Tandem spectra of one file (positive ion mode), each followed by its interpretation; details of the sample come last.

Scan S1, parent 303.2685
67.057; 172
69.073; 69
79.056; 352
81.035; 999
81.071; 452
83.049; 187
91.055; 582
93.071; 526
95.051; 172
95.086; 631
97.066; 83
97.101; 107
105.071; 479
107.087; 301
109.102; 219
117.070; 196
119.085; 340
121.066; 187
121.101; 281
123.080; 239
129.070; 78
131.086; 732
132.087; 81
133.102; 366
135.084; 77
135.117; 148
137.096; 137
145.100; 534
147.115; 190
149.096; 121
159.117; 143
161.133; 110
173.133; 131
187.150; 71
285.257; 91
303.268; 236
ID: Composition C21H35O+; not identified further. Another ion of the same compound would help confirm this. Eluted at 518 s.
Peaks:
- 303.268 precursor
- 173.133 C13H17+
- 161.133 C12H17+
- 159.117 C12H15+
- 149.096 C10H13O+
- 137.096 C9H13O+
- 135.117 C10H15+
- 133.102 C10H13+
- 131.086 C10H11+
- 129.070 C10H9+
- 123.080 C8H11O+
- 121.101 C9H13+
- 121.066 C8H9O+
- 119.085 C9H11+
- 117.070 C9H9+
- 109.102 C8H13+
- 105.071 C8H9+
- 97.101 C7H13+
- 95.086 C7H11+
- 93.071 C7H9+
- 91.055 C7H7+
- 83.049 C5H7O+
- 81.035 C5H5O+

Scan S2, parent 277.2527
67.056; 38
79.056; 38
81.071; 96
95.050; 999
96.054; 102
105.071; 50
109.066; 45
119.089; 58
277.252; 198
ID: Composition C19H33O+; not identified further. Another ion of the same compound would help confirm this. Eluted at 523 s.
Peaks:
- 277.252 precursor
- 105.071 C8H9+
- 95.050 C6H7O+
- 81.071 C6H9+

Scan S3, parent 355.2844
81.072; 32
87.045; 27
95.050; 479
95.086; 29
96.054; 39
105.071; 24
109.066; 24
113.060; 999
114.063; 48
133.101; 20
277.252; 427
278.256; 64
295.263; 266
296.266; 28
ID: Likely formula C21H38O4 ([M+H]+, ion C21H39O4+). Eluted at 524 s.
Peaks:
- 295.263 C19H35O2+ loss of C2H4O2
- 277.252 C19H33O+ loss of C2H6O3
- 113.060 C6H9O2+
- 95.050 C6H7O+
Candidates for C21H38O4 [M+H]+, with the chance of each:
- Persenone B, CCCCCCCCCCCCCC=CC(=O)CC(O)COC(C)=O: 0.38
- [(2R,3R,4R)-2-methyl-5-oxo-4-tetradecyloxolan-3-yl] acetate, CCCCCCCCCCCCCCC1C(=O)OC(C)C1OC(C)=O: 0.04
- 7-(2-hydroxytetradecyl)-2,6-dioxabicyclo[3.3.1]nonan-3-one, CCCCCCCCCCCCC(O)CC1CC2CC(CC(=O)O2)O1: 0.03
- something else: 0.55

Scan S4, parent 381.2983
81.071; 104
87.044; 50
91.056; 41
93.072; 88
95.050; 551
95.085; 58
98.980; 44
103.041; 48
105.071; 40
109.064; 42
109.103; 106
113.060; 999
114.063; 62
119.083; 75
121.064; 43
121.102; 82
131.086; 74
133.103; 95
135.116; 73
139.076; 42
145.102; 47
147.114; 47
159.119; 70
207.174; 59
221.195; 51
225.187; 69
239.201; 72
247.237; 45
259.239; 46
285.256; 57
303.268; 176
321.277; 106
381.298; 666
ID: Likely formula C21H42O4 ([M+Na]+, ion C21H42NaO4+). Another ion of the same compound would help confirm this. Eluted at 533 s.
Peaks:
- 381.298 precursor
- 321.277 C19H38NaO2+ loss of C2H4O2
- 303.268 C21H35O+ loss of H7NaO3
- 239.201 C15H27O2+
- 145.102 C11H13+
- 139.076 C8H11O2+
- 131.086 C10H11+
- 121.102 C9H13+
- 121.064 C8H9O+
- 113.060 C6H9O2+
- 109.064 C7H9O+
- 95.085 C7H11+
- 95.050 C6H7O+
- 87.044 C4H7O2+
- 81.071 C6H9+

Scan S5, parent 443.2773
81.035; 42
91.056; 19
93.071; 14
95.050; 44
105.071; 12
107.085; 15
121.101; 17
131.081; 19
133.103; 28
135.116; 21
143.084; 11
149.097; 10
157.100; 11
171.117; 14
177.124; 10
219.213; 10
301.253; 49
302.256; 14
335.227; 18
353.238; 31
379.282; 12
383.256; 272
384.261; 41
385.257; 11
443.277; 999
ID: Likely formula C25H40O5 ([M+Na]+, ion C25H40NaO5+). Eluted at 539 s.
Peaks:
- 443.277 precursor
- 383.256 C23H36NaO3+ loss of C2H4O2
- 301.253 C21H33O+
- 171.117 C13H15+
- 135.116 C10H15+
- 121.101 C9H13+
- 107.085 C8H11+
- 95.050 C6H7O+
- 93.071 C7H9+

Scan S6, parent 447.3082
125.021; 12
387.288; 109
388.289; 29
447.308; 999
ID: Composition C25H44NaO5+; not identified further. Likely class: Prenol lipids. Eluted at 542 s.
Peaks:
- 447.308 precursor
- 387.288 C23H40NaO3+ loss of C2H4O2
- 125.021 C4H6NaO3+

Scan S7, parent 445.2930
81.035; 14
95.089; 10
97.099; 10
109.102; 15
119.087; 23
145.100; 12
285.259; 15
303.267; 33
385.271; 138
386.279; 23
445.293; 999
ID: Likely formula C25H42O5 ([M+Na]+, ion C25H42NaO5+). Eluted at 552 s.
Peaks:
- 445.293 precursor
- 386.279 C23H39NaO3+•
- 385.271 C23H38NaO3+ loss of C2H4O2
- 303.267 C19H36NaO+
- 109.102 C8H13+

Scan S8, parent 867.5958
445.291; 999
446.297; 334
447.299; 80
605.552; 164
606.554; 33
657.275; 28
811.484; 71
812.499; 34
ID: Composition C50H84NaO10+; not identified further. Eluted at 553 s.
Peaks:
- 605.552 C39H73O4+
- 445.291 C34H37+

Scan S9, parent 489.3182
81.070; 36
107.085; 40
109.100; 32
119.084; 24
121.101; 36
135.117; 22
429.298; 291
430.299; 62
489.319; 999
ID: Likely formula C27H46O6 ([M+Na]+, ion C27H46NaO6+). Likely class: Prenol lipids. Eluted at 572 s.
Peaks:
- 489.319 precursor
- 429.298 C25H42NaO4+ loss of C2H4O2
- 135.117 C10H15+
- 121.101 C9H13+
- 107.085 C8H11+
- 81.070 C6H9+
Candidates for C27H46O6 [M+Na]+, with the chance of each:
- CC(=O)OCCC(CCCC1(C)C(C)CCC2(C)C(COC(C)=O)CCCC12)COC(C)=O (in silico): 0.11
- CC(=O)OCCC(C)CCC1(C)C(C)C(OC(C)=O)C(OC(C)=O)C2C(C)(C)CCCC21C (in silico): 0.05
- something else: 0.84

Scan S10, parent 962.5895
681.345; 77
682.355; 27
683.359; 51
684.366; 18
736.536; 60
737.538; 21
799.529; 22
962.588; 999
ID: Unknown. Eluted at 595 s.

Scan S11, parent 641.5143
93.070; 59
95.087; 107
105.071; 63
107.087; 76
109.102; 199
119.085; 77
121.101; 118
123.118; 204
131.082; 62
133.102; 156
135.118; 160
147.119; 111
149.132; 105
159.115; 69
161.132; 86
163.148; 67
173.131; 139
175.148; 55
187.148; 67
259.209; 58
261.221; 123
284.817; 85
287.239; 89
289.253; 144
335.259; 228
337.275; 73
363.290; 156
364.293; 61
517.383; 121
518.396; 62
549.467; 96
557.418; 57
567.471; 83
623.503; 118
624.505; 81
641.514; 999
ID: Tentative composition C41H69O5+. Eluted at 601 s.
Peaks:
- 641.514 precursor
- 623.503 C41H67O4+ loss of H2O
- 549.467 C38H61O2+ loss of C3H8O3
- 363.290 C23H39O3+
- 335.259 C21H35O3+
- 289.253 C20H33O+
- 261.221 C18H29O+
- 187.148 C14H19+
- 175.148 C13H19+
- 163.148 C12H19+
- 161.132 C12H17+
- 149.132 C11H17+
- 133.102 C10H13+
- 123.118 C9H15+
- 121.101 C9H13+
- 119.085 C9H11+
- 109.102 C8H13+
- 95.087 C7H11+
- 93.070 C7H9+

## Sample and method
Source given for the study: food metagenome
Mass spectrometer: maXis
Method: dilution 1x
Material: organic avocado from mexico, peel of avocado, from whole foods la jolla
Study: GFOP - subsets - Qemistree
